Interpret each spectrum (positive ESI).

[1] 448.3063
76.0395; 69 [C2H6NO2+]
107.0857; 20 [C8H11+]
145.1017; 19 [C11H13+]
158.0813; 100 [C7H12NO3+]
180.1022; 26 [C10H14NO2+]
295.2423; 34 [C22H31+]
319.2422; 37 [C24H31+]
337.2525; 66 [C24H33O+]
412.2849; 35 [C26H38NO3+ (2 H2O lost)]
430.2957; 20 [C26H40NO4+ (H2O lost)]
Result: The ion is C26H42NO5+. Class: Steroids and steroid derivatives. Estimated probability 1.00. tR 3.2 min.

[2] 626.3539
76.0396; 56 [C2H6NO2+]
149.1328; 15 [C11H17+]
158.0810; 24 [C7H12NO3+]
161.1328; 21 [C12H17+]
175.1486; 19 [C13H19+]
201.1644; 37 [C15H21+]
321.2578; 32 [C24H33+]
339.2683; 41 [C24H35O+]
414.3004; 100 [C26H40NO3+]
415.3045; 28
Result: Ion C32H52NO11+, likely [M+H]+ of C32H51NO11; structure open. Class: Steroids and steroid derivatives. Estimated probability 0.93. tR 3.6 min.
Possible structures for C32H51NO11 [M+H]+ (probability): Glycochenodeoxycholic acid 3-glucuronide, CC(CCC(=O)NCC(=O)O)C1CCC2C3C(O)CC4CC(OC5OC(C(=O)O)C(O)C(O)C5O)CCC4(C)C3CCC12C 17% | CC(CCC(=O)NCC(=O)O)C1CCC2C3CCC4CC(OC5OC(C(=O)O)C(O)C(O)C5O)CCC4(C)C3CC(O)C12C (in silico) 12% | not listed 71%

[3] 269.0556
119.0243; 1
139.0546; 6 [C11H7+]
146.0237; 1
167.0607; 2 [C11H7N2+]
195.0559; 3 [C12H7N2O+ (C2H2O3 lost)]
223.0505; 7 [C13H7N2O2+ (CH2O2 lost)]
241.0606; 1 [C13H9N2O3+ (CO lost)]
251.0453; 22
252.0486; 4
269.0558; 100 [precursor]
Result: The ion is C14H9N2O4+. Estimated probability 1.00. tR 3.5 min.

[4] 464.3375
90.0550; 100 [C3H8NO2+]
95.0857; 13 [C7H11+]
172.0969; 14 [C8H14NO3+]
175.1483; 13 [C13H19+]
177.1277; 12 [C12H17O+]
215.1799; 13 [C16H23+]
321.2579; 23 [C24H33+]
339.2682; 16 [C24H35O+]
428.3157; 72 [C27H42NO3+ (2 H2O lost)]
429.3209; 15
Result: C27H45NO5, [M+H]+: Alanine conjugated chenodeoxycholic acid or an isomer (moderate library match). CC(NC(=O)CCC(C)C1CCC2C3C(O)CC4CC(O)CCC4(C)C3CCC12C)C(=O)O Ambiguous: Ala-HDCA (CC(NC(=O)CCC(C)C1CCC2C3CC(O)C4CC(O)CCC4(C)C3CCC12C)C(=O)O) fits too. tR 4.0 min.

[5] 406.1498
91.8893; 10
149.0600; 44 [C9H9O2+]
161.0599; 33 [C10H9O2+]
195.0659; 51 [C10H11O4+]
203.0708; 43 [C12H11O3+]
204.0738; 9
221.0809; 8 [C12H13O4+]
311.0909; 25
371.1130; 100 [C20H19O7+ (H2O + NH3 lost)]
372.1151; 19
Result: The ion is C20H24NO8+. Estimated probability 0.99. tR 3.4 min.

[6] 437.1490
153.0701; 7 [C12H9+]
178.0780; 7
180.0811; 29 [C13H10N+]
190.0656; 30 [C14H8N+]
203.0588; 9 [C8H12ClN2O2+ (*n1c(CCCC)nc(Cl)c1C(=O)O)]
206.0843; 15 [C14H10N2+•]
207.0921; 100 [C14H11N2+]
208.0956; 12
235.0980; 70 [C14H11N4+ (*Cc1ccc(-c2ccccc2-c2nn[nH]n2)cc1)]
236.1017; 9
Result: Putatively Losartan carboxylic acid (C22H21ClN6O2, [M+H]+): CCCCc1nc(Cl)c(C(=O)O)n1Cc1ccc(-c2ccccc2-c2nn[nH]n2)cc1. Belongs to Benzenoids / Benzene and substituted derivatives. tR 4.3 min.

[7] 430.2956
109.1012; 29 [C8H13+]
135.1169; 35 [C10H15+]
161.1325; 30 [C12H17+]
201.1643; 79 [C15H21+]
215.1796; 55 [C16H23+]
321.2581; 55 [C24H33+]
339.2684; 100 [C24H35O+ (C2H5NO3 lost)]
340.2715; 31
356.2947; 87 [C24H38NO+ (C2H2O3 lost)]
430.2957; 29 [precursor]
Result: The ion is C26H40NO4+. Class: Steroids and steroid derivatives. Estimated probability 0.99. tR 3.8 min.

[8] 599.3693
120.0447; 100 [C7H6NO+]
122.0603; 19 [C7H8NO+]
157.1013; 15 [C12H13+]
209.0925; 26 [C10H13N2O3+]
299.1392; 88 [C17H19N2O3+]
335.2370; 22 [C24H31O+]
337.2526; 28 [C24H33O+]
456.2901; 46 [C31H38NO2+]
457.2931; 17
545.3390; 24 [C34H45N2O4+ (3 H2O lost)]
Result: Ion C34H51N2O7+, likely [M+H]+ of C34H50N2O7; structure open. Class: Steroids and steroid derivatives. Estimated probability 0.98. tR 4.2 min.
Possible structures for C34H50N2O7 [M+H]+ (probability): CC(NC(=O)c1ccc(NC(=O)CCC(C)C2CCC3C4C(O)CC5CC(O)CCC5(C)C4CC(O)C23C)cc1)C(=O)O (in silico) 6% | CC(CCC(=O)Nc1ccc(C(=O)NCCC(=O)O)cc1)C1CCC2C3C(O)CC4CC(O)CCC4(C)C3CC(O)C12C (in silico) 4% | not listed 90%

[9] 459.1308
207.0921; 18
229.0740; 10
358.1208; 100
359.1243; 26
360.1181; 17
387.1348; 47
388.1386; 10
415.1411; 23 [C21H21ClN6Na+ (CO2 lost)]
416.1137; 14
459.1313; 56 [precursor]
Result: [M+Na]+ of C22H21ClN6O2: Losartan carboxylic acid, CCCCc1nc(Cl)c(C(=O)O)n1Cc1ccc(-c2ccccc2-c2nn[nH]n2)cc1. Estimated probability 0.99. tR 4.3 min.
Possible structures for C22H21ClN6O2 [M+Na]+ (probability): Losartan carboxylic acid, CCCCc1nc(Cl)c(C(=O)O)n1Cc1ccc(-c2ccccc2-c2nn[nH]n2)cc1 99% | not listed 1%

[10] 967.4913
91.8879; 7
120.0658; 8
357.2794; 6 [C24H37O2+]
358.2817; 13
359.2872; 5
379.2609; 100 [C24H36NaO2+]
380.2639; 22
397.2715; 98 [C24H38NaO3+]
398.2751; 18
415.2814; 5 [C24H40NaO4+]
Result: The ion is C48H80NaO14S2+. Class: Steroids and steroid derivatives. Estimated probability 0.95. tR 3.9 min.

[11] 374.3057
100.0758; 100
107.0857; 66 [C8H11+]
135.1172; 66 [C10H15+]
147.1171; 50 [C11H15+]
149.1328; 60 [C11H17+]
161.1326; 64 [C12H17+]
177.1278; 58 [C12H17O+]
321.2580; 94 [C24H33+ (2 H2O + NH3 lost)]
339.2683; 99 [C24H35O+ (H2O + NH3 lost)]
356.2951; 79 [C24H38NO+ (H2O lost)]
Result: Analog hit: ChenoDeoxyCholic acid | CC(CCC(=O)O)C1CCC2C3C(O)CC4CC(O)CCC4(C)C3CCC12C | [M+H-H2O]+ | delta -0.9840 | +HN -O. 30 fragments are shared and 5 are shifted. That gives C24H40NO2+. The link is tentative. tR 3.6 min.

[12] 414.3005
76.0396; 100 [C2H6NO2+]
107.0857; 34 [C8H11+]
121.1014; 28 [C9H13+]
135.1172; 30 [C10H15+]
147.1172; 31 [C11H15+]
158.0813; 31 [C7H12NO3+]
161.1326; 31 [C12H17+]
321.2579; 51 [C24H33+ (C2H7NO3 lost)]
339.2686; 51 [C24H35O+ (C2H5NO2 lost)]
414.3004; 60 [precursor]
Result: The ion is C26H40NO3+. Class: Steroids and steroid derivatives. Estimated probability 1.00. tR 3.6 min.

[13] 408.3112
100.0758; 93 [C5H10NO+]
159.1170; 16 [C12H15+]
213.1645; 19 [C16H21+]
295.2422; 27 [C22H31+]
319.2418; 28 [C24H31+ (H11NO4 lost)]
337.2529; 100 [C24H33O+ (H9NO3 lost)]
338.2562; 26
354.2794; 37 [C24H36NO+ (3 H2O lost)]
355.2814; 13
390.3008; 23 [C24H40NO3+ (H2O lost)]
Result: The ion is C24H42NO4+. Class: Steroids and steroid derivatives. Estimated probability 0.99. tR 3.5 min.

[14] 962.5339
135.1172; 6 [C10H15+]
161.1326; 6 [C12H17+]
175.1484; 8 [C13H19+]
215.1796; 6 [C16H23+]
339.2683; 9 [C24H35O+]
357.2789; 100 [C24H37O2+]
358.2823; 24
374.3055; 19 [C24H40NO2+]
392.3161; 44 [C24H42NO3+]
393.3195; 10
Result: The ion is C48H84NO14S2+. Another ion of the same compound would help confirm this. Estimated probability 0.93. tR 3.9 min.

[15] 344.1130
89.0599; 5 [C4H9O2+]
123.0444; 63 [C7H7O2+]
123.0809; 5 [C8H11O+]
136.0397; 100 [C7H6NO2+]
137.0432; 7
146.0275; 6
149.0598; 5 [C9H9O2+]
191.0707; 18 [C11H11O3+]
202.0843; 9
291.1949; 6
Result: Tentative composition C18H18NO6+. Estimated probability 0.86. tR 3.4 min.

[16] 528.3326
121.1014; 60 [C9H13+]
135.1171; 60 [C10H15+]
149.1327; 61 [C11H17+]
161.1325; 68 [C12H17+]
175.1484; 65 [C13H19+]
177.1276; 60 [C12H17O+]
201.1643; 67 [C15H21+]
236.0918; 100 [C12H14NO4+]
339.2684; 82 [C24H35O+]
492.3109; 82 [C31H42NO4+ (2 H2O lost)]
Result: The ion is C31H46NO6+. Class: Steroids and steroid derivatives. Estimated probability 0.92. tR 4.1 min.

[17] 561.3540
159.1170; 34 [C12H15+]
199.1490; 22 [C15H19+]
209.1331; 25 [C16H17+]
227.1434; 23 [C16H19O+]
236.0920; 48 [C12H14NO4+]
319.2420; 44 [C24H31+]
337.2529; 76 [C24H33O+]
338.2567; 27
490.2953; 100 [C31H40NO4+ (H9NO3 lost)]
491.2983; 34
Result: Ion C31H49N2O7+, likely [M+NH4]+ of C31H45NO7; structure open. Class: Steroids and steroid derivatives. Estimated probability 0.95. tR 4.0 min.
Possible structures for C31H45NO7 [M+NH4]+ (probability): CC(CCC(=O)Nc1ccc(O)c(C(=O)O)c1)C1CCC2C3C(O)CC4CC(O)CCC4(C)C3CC(O)C12C (in silico) 15% | not listed 85%

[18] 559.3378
227.1432; 24 [C16H19O+]
235.1483; 17 [C18H19+]
236.0919; 17 [C12H14NO4+]
253.1589; 17 [C18H21O+]
317.2266; 35 [C24H29+]
335.2372; 100 [C24H31O+]
336.2407; 26
353.2480; 32 [C24H33O2+]
506.2917; 25 [C31H40NO5+ (2 H2O + NH3 lost)]
524.3019; 26 [C31H42NO6+ (H2O + NH3 lost)]
Result: Ion C31H47N2O7+, likely [M+NH4]+ of C31H43NO7; structure open. Class: Steroids and steroid derivatives. Estimated probability 0.94. tR 4.2 min.
Possible structures for C31H43NO7 [M+NH4]+ (probability): CC(CCC(=O)Nc1ccc(O)c(C(=O)O)c1)C1CCC2C3C(=O)CC4CC(O)CCC4(C)C3CC(O)C12C (in silico) 20% | not listed 80%

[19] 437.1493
180.0812; 6 [C13H10N+]
185.0482; 5 [C8H10ClN2O+]
192.0813; 9 [C14H10N+]
206.0843; 5
207.0922; 100 [C14H11N2+]
208.0959; 12
235.0980; 13 [C14H11N4+]
333.0903; 5 [C19H14ClN4+]
355.1562; 6 [C22H19N4O+ (H3ClN2O lost)]
391.1330; 9
Result: Formula C22H21ClN6O2, ion [M+H]+. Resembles Losartan carboxylic acid (CCCCc1nc(Cl)c(C(=O)O)n1Cc1ccc(-c2ccccc2-c2nn[nH]n2)cc1) but not peak for peak; possibly an isomer. Belongs to Benzene and substituted derivatives. tR 3.5 min.

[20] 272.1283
84.0809; 9 [C5H10N+]
86.0966; 13 [C5H12N+]
112.0760; 9 [C6H10NO+]
123.0443; 33 [C7H7O2+]
147.0443; 10 [C9H7O2+]
150.0916; 12 [C9H12NO+]
161.0598; 14 [C10H9O2+]
171.0442; 8 [C11H7O2+]
189.0551; 100 [C11H9O3+ (C5H9N lost)]
272.1283; 52 [precursor]
Result: Ion C16H18NO3+, likely [M+H]+ of C16H17NO3; structure open. Estimated probability 0.75. tR 3.9 min.
Possible structures for C16H17NO3 [M+H]+ (probability): O=C(C=CC=Cc1ccc(O)c(O)c1)N1C=CCCC1 (in silico) 15% | not listed 85%

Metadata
Sample origin: Homo sapiens
MS platform: Q Exactive
Preparation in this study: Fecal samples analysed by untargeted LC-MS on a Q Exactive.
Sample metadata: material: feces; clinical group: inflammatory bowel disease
Project: IBD Stool Samples Metabolomics
